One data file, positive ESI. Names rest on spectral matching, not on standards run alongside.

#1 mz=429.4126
pk 95.0860 0.111 C7H11+; pk 109.1005 0.134 C8H13+; pk 111.1165 0.087 C8H15+; pk 121.1007 0.067 C9H13+; pk 123.1167 0.068 C9H15+; pk 135.1170 0.045 C10H15+; pk 137.1320 0.063 C10H17+; pk 149.1317 0.037 C11H17+; pk 151.1482 0.087 C11H19+; pk 165.1651 0.041 C12H21+; pk 189.1627 0.043 C14H21+; pk 191.1797 0.330 C14H23+; pk 192.1836 0.049; pk 203.1828 0.054; pk 207.1752 0.034 C14H23O+; pk 207.2101 0.100 C15H27+; pk 217.1947 0.047 C16H25+; pk 219.2094 0.057 C16H27+; pk 221.2241 0.054 C16H29+; pk 411.3973 0.221 C30H51+ (loss of H2O); pk 412.4016 0.063; pk 429.4081 1.000 precursor
Result: Ion C30H53O+, likely [M+H]+ of C30H52O; structure open. Confidence 0.98. Elutes at 18.7 min.

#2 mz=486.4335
pk 95.0870 0.051 C7H11+; pk 109.1001 0.118 C8H13+; pk 121.1005 0.031; pk 123.1164 0.038; pk 135.1186 0.030; pk 137.1331 0.117 C10H17+; pk 149.1323 0.044 C11H17+; pk 163.1473 0.034; pk 177.1605 0.037; pk 179.1776 0.047 C13H23+; pk 191.1799 0.174 C14H23+; pk 192.1816 0.032; pk 193.1947 0.041 C14H25+; pk 205.1949 0.062 C15H25+; pk 217.1962 0.048 C16H25+; pk 219.2114 0.095 C16H27+; pk 259.2427 0.030; pk 271.2410 0.038; pk 409.3811 1.000 C30H49+ (loss of C2H7NO2); pk 410.3845 0.386; pk 411.3905 0.073; pk 469.4089 0.060
Result: Ion C32H56NO2+, likely [M+NH4]+ of C32H52O2; structure open. Class: Prenol lipids. Confidence 0.93. Elutes at 18.8 min.
Candidates for C32H52O2 [M+NH4]+, with the chance of each: lupeol acetate, C=C(C)C1CCC2(C)CCC3(C)C(CCC4C5(C)CCC(OC(C)=O)C(C)(C)C5CCC43C)C12 19%; taraxasterol acetate, C=C1CCC2(C)CCC3(C)C(CCC4C5(C)CCC(OC(C)=O)C(C)(C)C5CCC43C)C2C1C 12%; Germanicol acetate, CC(=O)OC1CCC2(C)C(CCC3(C)C2CCC2C4=CC(C)(C)CCC4(C)CCC23C)C1(C)C 9%; something else 60%

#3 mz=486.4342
pk 95.0844 0.034; pk 109.1015 0.077 C8H13+; pk 121.1012 0.025; pk 123.1156 0.033; pk 137.1327 0.101 C10H17+; pk 149.1330 0.046 C11H17+; pk 163.1469 0.038; pk 177.1645 0.024; pk 189.1647 0.025; pk 191.1790 0.190 C14H23+; pk 192.1842 0.033; pk 203.1816 0.038; pk 205.1954 0.071 C15H25+; pk 217.1967 0.051 C16H25+; pk 219.2099 0.101 C16H27+; pk 259.2448 0.042; pk 271.2422 0.026; pk 409.3819 1.000 C30H49+ (loss of C2H7NO2); pk 409.4412 0.033; pk 410.3849 0.331; pk 411.3840 0.028; pk 469.4019 0.084 C32H53O2+ (loss of NH3)
Result: Ion C32H56NO2+, likely [M+NH4]+ of C32H52O2; structure open. Confidence 0.94. Elutes at 18.8 min.
Candidates for C32H52O2 [M+NH4]+, with the chance of each: lupeol acetate, C=C(C)C1CCC2(C)CCC3(C)C(CCC4C5(C)CCC(OC(C)=O)C(C)(C)C5CCC43C)C12 19%; taraxasterol acetate, C=C1CCC2(C)CCC3(C)C(CCC4C5(C)CCC(OC(C)=O)C(C)(C)C5CCC43C)C2C1C 12%; Germanicol acetate, CC(=O)OC1CCC2(C)C(CCC3(C)C2CCC2C4=CC(C)(C)CCC4(C)CCC23C)C1(C)C 9%; something else 60%

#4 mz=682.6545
pk 95.0843 0.089 C7H11+; pk 109.1009 0.254 C8H13+; pk 121.1007 0.067 C9H13+; pk 123.1168 0.106 C9H15+; pk 135.1166 0.095 C10H15+; pk 137.1317 0.115 C10H17+; pk 149.1320 0.133 C11H17+; pk 163.1461 0.111 C12H19+; pk 177.1631 0.088 C13H21+; pk 189.1637 0.096 C14H21+; pk 191.1797 0.383 C14H23+; pk 203.1791 0.092 C15H23+; pk 205.1965 0.110 C15H25+; pk 217.1959 0.162 C16H25+; pk 219.2101 0.081 C16H27+; pk 253.0709 0.238; pk 257.2282 0.108 C19H29+; pk 259.2400 0.085 C19H31+; pk 271.2416 0.095 C20H31+; pk 273.2592 0.076 C20H33+; pk 409.3820 1.000 C30H49+; pk 410.3838 0.334
Result: Ion C46H84NO2+, likely [M+NH4]+ of C46H80O2; structure open. Confidence 0.92. Elutes at 19.0 min.

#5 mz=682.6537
pk 109.1009 0.226 C8H13+; pk 123.1157 0.090 C9H15+; pk 135.1169 0.075 C10H15+; pk 137.1304 0.091 C10H17+; pk 149.1331 0.083 C11H17+; pk 163.1480 0.075 C12H19+; pk 177.1640 0.064 C13H21+; pk 189.1636 0.062 C14H21+; pk 191.1792 0.380 C14H23+; pk 192.1842 0.062; pk 203.1798 0.112 C15H23+; pk 205.1954 0.095 C15H25+; pk 217.1937 0.136 C16H25+; pk 219.2104 0.064 C16H27+; pk 231.2098 0.076 C17H27+; pk 253.0710 0.190; pk 257.2282 0.105 C19H29+; pk 259.2422 0.064 C19H31+; pk 271.2426 0.111 C20H31+; pk 273.2550 0.072 C20H33+; pk 409.3815 1.000 C30H49+; pk 410.3843 0.332
Result: Ion C46H84NO2+, likely [M+NH4]+ of C46H80O2; structure open. Confidence 0.93. Elutes at 19.0 min.

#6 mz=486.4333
pk 95.0857 0.059 C7H11+; pk 109.1007 0.090 C8H13+; pk 121.0995 0.031; pk 123.1171 0.043 C9H15+; pk 137.1342 0.050; pk 147.1204 0.023; pk 149.1335 0.075 C11H17+; pk 163.1490 0.035; pk 177.1633 0.045 C13H21+; pk 189.1632 0.034; pk 191.1796 0.260 C14H23+; pk 203.1815 0.093; pk 205.1944 0.139 C15H25+; pk 217.1947 0.062 C16H25+; pk 219.2113 0.069 C16H27+; pk 229.1970 0.036; pk 257.2285 0.025; pk 259.2387 0.029; pk 271.2444 0.025; pk 409.3826 1.000 C30H49+ (loss of C2H7NO2); pk 410.3849 0.312; pk 411.3827 0.032
Result: Ion C32H56NO2+, likely [M+NH4]+ of C32H52O2; structure open. Class: Prenol lipids. Confidence 0.93. Elutes at 19.1 min.
Candidates for C32H52O2 [M+NH4]+, with the chance of each: lupeol acetate, C=C(C)C1CCC2(C)CCC3(C)C(CCC4C5(C)CCC(OC(C)=O)C(C)(C)C5CCC43C)C12 19%; taraxasterol acetate, C=C1CCC2(C)CCC3(C)C(CCC4C5(C)CCC(OC(C)=O)C(C)(C)C5CCC43C)C2C1C 12%; Germanicol acetate, CC(=O)OC1CCC2(C)C(CCC3(C)C2CCC2C4=CC(C)(C)CCC4(C)CCC23C)C1(C)C 9%; something else 60%

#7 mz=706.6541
pk 95.0861 0.046 C7H11+; pk 109.1002 0.074 C8H13+; pk 121.1010 0.025; pk 123.1152 0.040 C9H15+; pk 135.1165 0.042 C10H15+; pk 137.1316 0.036; pk 149.1328 0.092 C11H17+; pk 163.1479 0.042 C12H19+; pk 177.1632 0.040; pk 189.1624 0.024; pk 191.1798 0.392 C14H23+; pk 192.1810 0.051; pk 203.1804 0.099 C15H23+; pk 205.1950 0.239 C15H25+; pk 206.2001 0.029; pk 217.1963 0.077 C16H25+; pk 219.2100 0.050 C16H27+; pk 243.2115 0.024; pk 271.2400 0.022; pk 409.3814 1.000 C30H49+; pk 410.3845 0.311; pk 411.3887 0.036
Result: Ion C48H84NO2+, likely [M+NH4]+ of C48H80O2; structure open. Confidence 0.98. Elutes at 19.1 min.
Candidates for C48H80O2 [M+NH4]+, with the chance of each: CCCCCC=CCC=CCCCCCCCC(=O)OC1CCC2(C)C3=C(CCC2C1(C)C)C1(C)CCC(C(C)CCC=C(C)C)C1(C)CC3 36%; C=C(C)C1CCC2(C)CCC3(C)C(CCC4C5(C)CCC(OC(=O)CC=CCCCCCCCC=CCCCCC)C(C)(C)C5CCC43C)C12 10%; something else 54%

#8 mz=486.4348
pk 95.0850 0.061 C7H11+; pk 109.1002 0.074 C8H13+; pk 121.1020 0.039; pk 123.1163 0.038; pk 135.1160 0.052 C10H15+; pk 137.1315 0.037; pk 149.1327 0.120 C11H17+; pk 163.1482 0.061 C12H19+; pk 177.1640 0.066 C13H21+; pk 191.1794 0.330 C14H23+; pk 192.1828 0.054; pk 203.1795 0.206 C15H23+; pk 204.1828 0.028; pk 205.1952 0.206 C15H25+; pk 217.1950 0.112 C16H25+; pk 219.2109 0.066 C16H27+; pk 231.2093 0.032; pk 285.2567 0.031; pk 299.2716 0.034; pk 409.3819 1.000 C30H49+ (loss of C2H7NO2); pk 410.3850 0.377; pk 411.3862 0.047
Result: Ion C32H56NO2+, likely [M+NH4]+ of C32H52O2; structure open. Class: Prenol lipids. Confidence 0.92. Elutes at 19.1 min.
Candidates for C32H52O2 [M+NH4]+, with the chance of each: lupeol acetate, C=C(C)C1CCC2(C)CCC3(C)C(CCC4C5(C)CCC(OC(C)=O)C(C)(C)C5CCC43C)C12 19%; taraxasterol acetate, C=C1CCC2(C)CCC3(C)C(CCC4C5(C)CCC(OC(C)=O)C(C)(C)C5CCC43C)C2C1C 12%; Germanicol acetate, CC(=O)OC1CCC2(C)C(CCC3(C)C2CCC2C4=CC(C)(C)CCC4(C)CCC23C)C1(C)C 9%; something else 60%

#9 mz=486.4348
pk 95.0848 0.051 C7H11+; pk 109.1005 0.096 C8H13+; pk 121.1013 0.038; pk 123.1168 0.054 C9H15+; pk 135.1166 0.054 C10H15+; pk 137.1326 0.035; pk 149.1325 0.112 C11H17+; pk 163.1478 0.067 C12H19+; pk 177.1642 0.064 C13H21+; pk 189.1641 0.042 C14H21+; pk 191.1797 0.326 C14H23+; pk 192.1824 0.053; pk 203.1799 0.229 C15H23+; pk 204.1825 0.032; pk 205.1948 0.197 C15H25+; pk 217.1952 0.129 C16H25+; pk 219.2108 0.053 C16H27+; pk 231.2108 0.043 C17H27+; pk 299.2719 0.037; pk 409.3821 1.000 C30H49+ (loss of C2H7NO2); pk 410.3852 0.350; pk 411.3877 0.058
Result: Ion C32H56NO2+, likely [M+NH4]+ of C32H52O2; structure open. Confidence 0.92. Elutes at 19.1 min.
Candidates for C32H52O2 [M+NH4]+, with the chance of each: lupeol acetate, C=C(C)C1CCC2(C)CCC3(C)C(CCC4C5(C)CCC(OC(C)=O)C(C)(C)C5CCC43C)C12 19%; taraxasterol acetate, C=C1CCC2(C)CCC3(C)C(CCC4C5(C)CCC(OC(C)=O)C(C)(C)C5CCC43C)C2C1C 12%; Germanicol acetate, CC(=O)OC1CCC2(C)C(CCC3(C)C2CCC2C4=CC(C)(C)CCC4(C)CCC23C)C1(C)C 9%; something else 60%

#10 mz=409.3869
pk 81.0687 0.069 C6H9+; pk 95.0853 0.193 C7H11+; pk 107.0855 0.101 C8H11+; pk 109.1008 0.279 C8H13+; pk 121.1008 0.138 C9H13+; pk 123.1168 0.170 C9H15+; pk 135.1170 0.211 C10H15+; pk 137.1326 0.097 C10H17+; pk 147.1167 0.088 C11H15+; pk 149.1325 0.427 C11H17+; pk 161.1324 0.080 C12H17+; pk 163.1483 0.167 C12H19+; pk 177.1637 0.093 C13H21+; pk 189.1642 0.098 C14H21+; pk 191.1798 0.673 C14H23+; pk 192.1829 0.111; pk 203.1796 0.354 C15H23+; pk 205.1954 0.482 C15H25+; pk 217.1953 0.281 C16H25+; pk 219.2104 0.101 C16H27+; pk 231.2100 0.086 C17H27+; pk 409.3824 1.000 precursor
Result: Precursor ion composition C30H49+; no structure assigned. Co-elutes with scan 8, which gives this ion as a fragment: possibly formed in the source. Elutes at 19.2 min.

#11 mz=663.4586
pk 189.1645 0.023; pk 191.1806 0.027; pk 407.3668 0.019; pk 439.2025 0.018 C26H32O4P+; pk 495.2646 0.180 C30H40O4P+; pk 496.2680 0.047; pk 551.3270 0.429 C34H48O4P+; pk 552.3315 0.166; pk 553.3383 0.021 C34H50O4P+; pk 607.3889 0.740 C38H56O4P+ (loss of C4H8); pk 608.3924 0.338; pk 609.3908 0.051; pk 644.5808 0.029; pk 645.5872 0.016; pk 663.4532 1.000 precursor
Result: Formula C42H63O4P, ion [M+H]+. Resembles Tris(2,4-di-tert-butylphenyl)phosphate (CC(C)(C)c1ccc(OP(=O)(Oc2ccc(C(C)(C)C)cc2C(C)(C)C)Oc2ccc(C(C)(C)C)cc2C(C)(C)C)c(C(C)(C)C)c1) but not peak for peak; possibly an isomer. Class: Organic acids and derivatives / Organic phosphoric acids and derivatives. Elutes at 19.4 min.

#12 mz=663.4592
pk 189.1664 0.024; pk 191.1794 0.031; pk 407.3611 0.019; pk 439.2039 0.019 C26H32O4P+; pk 495.2636 0.157 C30H40O4P+; pk 496.2684 0.048; pk 551.3270 0.412 C34H48O4P+; pk 551.4146 0.017; pk 552.3297 0.148; pk 553.3372 0.023 C34H50O4P+; pk 607.3891 0.781 C38H56O4P+ (loss of C4H8); pk 608.3926 0.343; pk 609.4004 0.061 C38H58O4P+ (loss of C4H6); pk 644.5945 0.030; pk 663.4526 1.000 precursor
Result: C42H63O4P, [M+H]+: Tris(2,4-di-tert-butylphenyl)phosphate or an isomer (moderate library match). CC(C)(C)c1ccc(OP(=O)(Oc2ccc(C(C)(C)C)cc2C(C)(C)C)Oc2ccc(C(C)(C)C)cc2C(C)(C)C)c(C(C)(C)C)c1. Compound class: Organic acids and derivatives / Organic phosphoric acids and derivatives. Elutes at 19.4 min.

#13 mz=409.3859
pk 95.0846 0.136 C7H11+; pk 107.0842 0.076 C8H11+; pk 109.1009 0.236 C8H13+; pk 121.1017 0.112 C9H13+; pk 123.1165 0.121 C9H15+; pk 135.1177 0.139 C10H15+; pk 137.1329 0.070 C10H17+; pk 147.1181 0.058 C11H15+; pk 149.1318 0.321 C11H17+; pk 161.1319 0.057 C12H17+; pk 163.1479 0.125 C12H19+; pk 177.1639 0.065 C13H21+; pk 189.1652 0.094 C14H21+; pk 191.1793 0.675 C14H23+; pk 192.1824 0.103; pk 203.1793 0.345 C15H23+; pk 205.1949 0.478 C15H25+; pk 206.1985 0.064; pk 217.1953 0.239 C16H25+; pk 219.2112 0.103 C16H27+; pk 231.2111 0.066 C17H27+; pk 409.3827 1.000 precursor
Result: Best ion formula, uncertain: C30H49+. This ion alone may not settle the call. Confidence 0.62. Elutes at 19.5 min.

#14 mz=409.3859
pk 95.0845 0.130 C7H11+; pk 107.0861 0.070 C8H11+; pk 109.1008 0.201 C8H13+; pk 121.1007 0.123 C9H13+; pk 123.1161 0.107 C9H15+; pk 135.1164 0.162 C10H15+; pk 137.1322 0.061 C10H17+; pk 147.1164 0.066 C11H15+; pk 149.1328 0.342 C11H17+; pk 163.1483 0.143 C12H19+; pk 175.1479 0.057 C13H19+; pk 177.1627 0.083 C13H21+; pk 189.1634 0.077 C14H21+; pk 191.1793 0.622 C14H23+; pk 192.1831 0.127; pk 203.1798 0.298 C15H23+; pk 205.1952 0.406 C15H25+; pk 206.1984 0.070; pk 217.1952 0.268 C16H25+; pk 219.2113 0.096 C16H27+; pk 231.2110 0.077 C17H27+; pk 409.3818 1.000 precursor
Result: Best ion formula, uncertain: C30H49+. This ion alone may not settle the call. Confidence 0.76. Elutes at 19.6 min.

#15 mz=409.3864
pk 95.0851 0.151 C7H11+; pk 107.0850 0.083 C8H11+; pk 109.1009 0.264 C8H13+; pk 121.1014 0.133 C9H13+; pk 123.1163 0.105 C9H15+; pk 135.1164 0.190 C10H15+; pk 137.1314 0.063 C10H17+; pk 147.1162 0.071 C11H15+; pk 149.1325 0.361 C11H17+; pk 161.1331 0.077 C12H17+; pk 163.1474 0.170 C12H19+; pk 189.1643 0.094 C14H21+; pk 191.1792 0.740 C14H23+; pk 192.1839 0.088; pk 203.1792 0.309 C15H23+; pk 205.1950 0.426 C15H25+; pk 206.1980 0.062; pk 217.1955 0.225 C16H25+; pk 219.2108 0.098 C16H27+; pk 231.2116 0.072 C17H27+; pk 407.3620 0.067; pk 409.3816 1.000 precursor
Result: Best ion formula, uncertain: C30H49+. This ion alone may not settle the call. Confidence 0.55. Elutes at 19.6 min.

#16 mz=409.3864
pk 95.0852 0.149 C7H11+; pk 109.1015 0.235 C8H13+; pk 121.1011 0.138 C9H13+; pk 123.1169 0.147 C9H15+; pk 135.1163 0.155 C10H15+; pk 137.1329 0.074 C10H17+; pk 147.1168 0.067 C11H15+; pk 149.1320 0.354 C11H17+; pk 161.1331 0.061 C12H17+; pk 163.1481 0.166 C12H19+; pk 175.1490 0.070 C13H19+; pk 177.1631 0.121 C13H21+; pk 189.1639 0.099 C14H21+; pk 191.1799 0.622 C14H23+; pk 192.1823 0.096; pk 203.1789 0.305 C15H23+; pk 205.1949 0.351 C15H25+; pk 217.1949 0.246 C16H25+; pk 219.2107 0.084 C16H27+; pk 231.2100 0.109 C17H27+; pk 299.2714 0.055 C22H35+; pk 409.3817 1.000 precursor
Result: The ion is best explained as C30H49+. Elutes at 19.6 min.

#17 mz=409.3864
pk 81.0704 0.060 C6H9+; pk 95.0854 0.151 C7H11+; pk 107.0860 0.065 C8H11+; pk 109.1009 0.204 C8H13+; pk 121.1011 0.112 C9H13+; pk 123.1170 0.109 C9H15+; pk 135.1170 0.192 C10H15+; pk 137.1322 0.078 C10H17+; pk 147.1161 0.056 C11H15+; pk 149.1330 0.281 C11H17+; pk 163.1478 0.161 C12H19+; pk 177.1634 0.095 C13H21+; pk 189.1632 0.081 C14H21+; pk 191.1797 0.546 C14H23+; pk 192.1824 0.086; pk 203.1795 0.316 C15H23+; pk 205.1947 0.263 C15H25+; pk 217.1955 0.266 C16H25+; pk 219.2109 0.088 C16H27+; pk 231.2106 0.078 C17H27+; pk 299.2732 0.053 C22H35+; pk 409.3817 1.000 precursor
Result: Level 4: C30H49+. Elutes at 19.6 min.

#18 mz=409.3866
pk 95.0853 0.175 C7H11+; pk 107.0860 0.095 C8H11+; pk 109.1007 0.256 C8H13+; pk 121.1008 0.099 C9H13+; pk 123.1161 0.111 C9H15+; pk 135.1176 0.201 C10H15+; pk 137.1321 0.060 C10H17+; pk 149.1334 0.334 C11H17+; pk 161.1327 0.070 C12H17+; pk 163.1483 0.135 C12H19+; pk 175.1488 0.068 C13H19+; pk 177.1652 0.104 C13H21+; pk 189.1632 0.107 C14H21+; pk 191.1802 0.600 C14H23+; pk 192.1833 0.098; pk 203.1795 0.324 C15H23+; pk 205.1957 0.352 C15H25+; pk 206.1978 0.049; pk 217.1949 0.244 C16H25+; pk 219.2119 0.102 C16H27+; pk 231.2117 0.079 C17H27+; pk 409.3823 1.000 precursor
Result: Formula only (level 4): ion C30H49+; adduct uncertain. Elutes at 19.7 min.

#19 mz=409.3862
pk 81.0703 0.089 C6H9+; pk 95.0853 0.200 C7H11+; pk 107.0857 0.100 C8H11+; pk 109.1010 0.301 C8H13+; pk 121.1011 0.145 C9H13+; pk 123.1162 0.157 C9H15+; pk 135.1163 0.219 C10H15+; pk 137.1320 0.085 C10H17+; pk 147.1170 0.083 C11H15+; pk 149.1324 0.431 C11H17+; pk 163.1482 0.165 C12H19+; pk 175.1478 0.076 C13H19+; pk 177.1644 0.153 C13H21+; pk 189.1633 0.084 C14H21+; pk 191.1802 0.599 C14H23+; pk 192.1820 0.089; pk 203.1808 0.330 C15H23+; pk 205.1956 0.333 C15H25+; pk 217.1959 0.275 C16H25+; pk 219.2124 0.095 C16H27+; pk 231.2119 0.098 C17H27+; pk 409.3819 1.000 precursor
Result: Best ion formula, uncertain: C30H49+. May be an in-source fragment. Confidence 0.84. Elutes at 19.7 min.

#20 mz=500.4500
pk 95.0851 0.053 C7H11+; pk 109.1014 0.103 C8H13+; pk 123.1167 0.133 C9H15+; pk 135.1158 0.060 C10H15+; pk 137.1331 0.082 C10H17+; pk 149.1323 0.148 C11H17+; pk 163.1476 0.110 C12H19+; pk 177.1646 0.127 C13H21+; pk 191.1796 0.121 C14H23+; pk 193.1960 0.104 C14H25+; pk 203.1800 0.280 C15H23+; pk 205.1961 0.139 C15H25+; pk 217.1947 0.124 C16H25+; pk 219.2100 0.209 C16H27+; pk 220.2129 0.053; pk 231.2095 0.069 C17H27+; pk 245.2267 0.081 C18H29+; pk 271.2427 0.048 C20H31+; pk 299.2727 0.096 C22H35+; pk 423.3975 1.000 C31H51+ (loss of C2H7NO2); pk 424.4005 0.332; pk 425.4064 0.048
Result: Ion C33H58NO2+, likely [M+NH4]+ of C33H54O2; structure open. Confidence 0.96. Elutes at 19.7 min.

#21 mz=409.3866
pk 95.0852 0.163 C7H11+; pk 107.0849 0.084 C8H11+; pk 109.1010 0.227 C8H13+; pk 121.1003 0.156 C9H13+; pk 123.1164 0.161 C9H15+; pk 135.1160 0.236 C10H15+; pk 137.1331 0.073 C10H17+; pk 147.1160 0.094 C11H15+; pk 149.1328 0.396 C11H17+; pk 161.1337 0.078 C12H17+; pk 163.1475 0.177 C12H19+; pk 177.1640 0.128 C13H21+; pk 189.1648 0.123 C14H21+; pk 191.1802 0.621 C14H23+; pk 192.1825 0.080; pk 203.1798 0.386 C15H23+; pk 204.1823 0.077; pk 205.1953 0.344 C15H25+; pk 217.1956 0.298 C16H25+; pk 219.2101 0.102 C16H27+; pk 231.2105 0.132 C17H27+; pk 409.3814 1.000 precursor
Result: Composition C30H49+; not identified further. May be an in-source fragment. Confidence 0.93. Elutes at 19.7 min.

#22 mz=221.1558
pk 79.0538 0.074 C6H7+; pk 91.0546 0.115 C7H7+; pk 105.0687 0.260 C8H9+; pk 107.0509 0.073; pk 119.0860 0.312 C9H11+; pk 133.0650 1.000 C9H9O+ (loss of C5H12O); pk 133.0994 0.140 C10H13+ (loss of C4H8O2); pk 134.0716 0.094; pk 135.0779 0.072; pk 135.1265 0.070; pk 136.1180 0.056; pk 137.1310 0.065 C10H17+ (loss of C4H4O2); pk 143.0818 0.119; pk 147.0803 0.424 C10H11O+ (loss of C4H10O); pk 148.0857 0.060; pk 151.0757 0.301 C9H11O2+ (loss of C5H10); pk 151.1027 0.064; pk 165.0927 0.088; pk 175.1492 0.566 C13H19+ (loss of CH2O2); pk 203.1430 0.847 C14H19O+ (loss of H2O); pk 204.1455 0.095; pk 221.1547 0.407 precursor
Result: Composition C14H21O2+; not identified further. Confidence 1.00. Elutes at 19.7 min.

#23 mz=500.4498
pk 95.0846 0.080 C7H11+; pk 109.1004 0.112 C8H13+; pk 123.1165 0.131 C9H15+; pk 135.1162 0.063 C10H15+; pk 137.1322 0.074 C10H17+; pk 149.1321 0.154 C11H17+; pk 163.1480 0.142 C12H19+; pk 177.1639 0.137 C13H21+; pk 189.1632 0.063 C14H21+; pk 191.1793 0.113 C14H23+; pk 193.1951 0.090 C14H25+; pk 203.1798 0.289 C15H23+; pk 205.1943 0.092 C15H25+; pk 217.1957 0.132 C16H25+; pk 219.2102 0.209 C16H27+; pk 231.2121 0.085 C17H27+; pk 245.2260 0.116 C18H29+; pk 271.2427 0.058 C20H31+; pk 299.2722 0.122 C22H35+; pk 339.3024 0.057 C25H39+; pk 423.3967 1.000 C31H51+ (loss of C2H7NO2); pk 424.4020 0.349
Result: Ion C33H58NO2+, likely [M+NH4]+ of C33H54O2; structure open. Confidence 0.96. Elutes at 19.7 min.

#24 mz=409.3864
pk 81.0695 0.066 C6H9+; pk 95.0851 0.187 C7H11+; pk 107.0854 0.070 C8H11+; pk 109.1010 0.272 C8H13+; pk 121.1010 0.156 C9H13+; pk 123.1162 0.168 C9H15+; pk 135.1162 0.205 C10H15+; pk 137.1322 0.067 C10H17+; pk 149.1323 0.331 C11H17+; pk 161.1324 0.077 C12H17+; pk 163.1481 0.160 C12H19+; pk 175.1478 0.067 C13H19+; pk 177.1639 0.111 C13H21+; pk 189.1630 0.098 C14H21+; pk 191.1796 0.509 C14H23+; pk 192.1824 0.096; pk 203.1793 0.305 C15H23+; pk 205.1943 0.239 C15H25+; pk 217.1957 0.272 C16H25+; pk 219.2107 0.099 C16H27+; pk 231.2101 0.109 C17H27+; pk 409.3814 1.000 precursor
Result: Composition C30H49+; not identified further. Confidence 1.00. Elutes at 19.8 min.

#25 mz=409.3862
pk 95.0852 0.203 C7H11+; pk 107.0851 0.133 C8H11+; pk 109.1005 0.302 C8H13+; pk 121.1005 0.190 C9H13+; pk 123.1171 0.162 C9H15+; pk 135.1168 0.231 C10H15+; pk 137.1316 0.090 C10H17+; pk 147.1171 0.089 C11H15+; pk 149.1322 0.389 C11H17+; pk 161.1320 0.086 C12H17+; pk 163.1485 0.174 C12H19+; pk 177.1639 0.164 C13H21+; pk 189.1648 0.098 C14H21+; pk 191.1798 0.579 C14H23+; pk 192.1836 0.105; pk 203.1784 0.379 C15H23+; pk 205.1951 0.293 C15H25+; pk 217.1951 0.296 C16H25+; pk 219.2105 0.093 C16H27+; pk 231.2100 0.121 C17H27+; pk 245.2264 0.076 C18H29+; pk 409.3819 1.000 precursor
Result: Composition C30H49+; not identified further. Confidence 1.00. Elutes at 19.8 min.

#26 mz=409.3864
pk 95.0850 0.156 C7H11+; pk 107.0847 0.073 C8H11+; pk 109.1004 0.229 C8H13+; pk 121.0996 0.125 C9H13+; pk 123.1162 0.127 C9H15+; pk 135.1169 0.223 C10H15+; pk 137.1328 0.074 C10H17+; pk 147.1163 0.078 C11H15+; pk 149.1328 0.313 C11H17+; pk 161.1330 0.071 C12H17+; pk 163.1481 0.157 C12H19+; pk 175.1489 0.068 C13H19+; pk 177.1629 0.103 C13H21+; pk 189.1644 0.098 C14H21+; pk 191.1789 0.551 C14H23+; pk 203.1796 0.365 C15H23+; pk 204.1820 0.077; pk 205.1949 0.269 C15H25+; pk 217.1952 0.277 C16H25+; pk 219.2108 0.091 C16H27+; pk 231.2105 0.103 C17H27+; pk 409.3808 1.000 precursor
Result: Composition C30H49+; not identified further. Confidence 1.00. Elutes at 19.8 min.

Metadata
Organism or sample type: Euphorbia abdelkuri
Acquired on: Maxis II q-TOF
Preparation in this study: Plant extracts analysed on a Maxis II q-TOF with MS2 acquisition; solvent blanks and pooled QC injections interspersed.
Title: Various plant parts
